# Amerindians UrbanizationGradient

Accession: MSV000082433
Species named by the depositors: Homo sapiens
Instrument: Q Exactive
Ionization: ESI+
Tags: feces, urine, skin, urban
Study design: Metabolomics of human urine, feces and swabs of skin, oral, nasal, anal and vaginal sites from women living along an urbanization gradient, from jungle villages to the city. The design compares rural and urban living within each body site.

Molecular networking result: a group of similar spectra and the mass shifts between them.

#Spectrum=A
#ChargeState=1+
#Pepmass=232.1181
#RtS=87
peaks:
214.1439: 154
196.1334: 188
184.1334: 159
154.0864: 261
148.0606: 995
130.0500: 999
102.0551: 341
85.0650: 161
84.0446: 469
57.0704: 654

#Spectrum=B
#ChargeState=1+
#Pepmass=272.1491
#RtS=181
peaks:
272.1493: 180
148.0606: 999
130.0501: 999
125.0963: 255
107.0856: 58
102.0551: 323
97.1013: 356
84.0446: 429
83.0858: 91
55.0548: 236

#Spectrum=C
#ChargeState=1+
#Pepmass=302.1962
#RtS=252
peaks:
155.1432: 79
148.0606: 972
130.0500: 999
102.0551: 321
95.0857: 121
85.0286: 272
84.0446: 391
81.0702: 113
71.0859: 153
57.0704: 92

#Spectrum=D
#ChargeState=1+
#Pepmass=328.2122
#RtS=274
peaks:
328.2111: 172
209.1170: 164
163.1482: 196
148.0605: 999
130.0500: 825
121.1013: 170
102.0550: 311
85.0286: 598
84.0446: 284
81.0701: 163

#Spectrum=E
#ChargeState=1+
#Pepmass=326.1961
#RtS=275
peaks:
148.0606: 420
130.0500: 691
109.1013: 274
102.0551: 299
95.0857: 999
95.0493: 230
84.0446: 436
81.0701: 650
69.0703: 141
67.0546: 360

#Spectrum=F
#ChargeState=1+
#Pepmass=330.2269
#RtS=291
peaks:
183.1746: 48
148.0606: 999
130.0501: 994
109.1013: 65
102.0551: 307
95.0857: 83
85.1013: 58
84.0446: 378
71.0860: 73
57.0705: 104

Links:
D vs C: delta m/z 26.0161, +C2H2
F vs D: delta m/z 2.0147, +H2
C vs B: delta m/z 30.0471, +C2H6
E vs C: delta m/z 24.0000, +C2
C vs A: delta m/z 70.0780, +C5H10

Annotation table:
D: acylcarnitine; CAR 10:2;O; C17H29NO5; [M+H]+.
C: Fragments: 148.0606 C5H10NO4+, 130.0500 C5H8NO3+, 84.0446 C4H6NO+. Neutral formula C15H27NO5 ([M+H]+); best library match Glu-C10:0, SMILES CCCCCCCCCC(=O)NC(CCC(=O)O)C(=O)O.
F: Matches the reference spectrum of glutamate dodecanoic acid. Formula C17H31NO5, ion [M+H]+, structure CCCCCCCCCCCC(=O)NC(CCC(=O)O)C(=O)O. Chain isomers are possible.
B: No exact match. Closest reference: 3-hydroxylauroyl glutamic acid, CCCCCCCCCC(O)CC(=O)NC(CCC(=O)O)C(=O)O ([M+H-H2O]+ 328.2118), shifted by -56.0626 (-C4H8). Ion formula C13H22NO5+. The link is tentative.
E: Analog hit: FA 16:3 amide of glutamic acid | [M+H]+ | delta -54.0470 | -C4H6. Ion C17H28NO5+, neutral C17H27NO5. Treat the relationship as a lead only.
A: Assigned ions: 148.0606 C5H10NO4+, 130.0500 C5H8NO3+, 84.0446 C4H6NO+, 57.0704 C4H9+. Likely formula C10H17NO5 ([M+H]+, ion C10H18NO5+). Class: Carboxylic acids and derivatives.
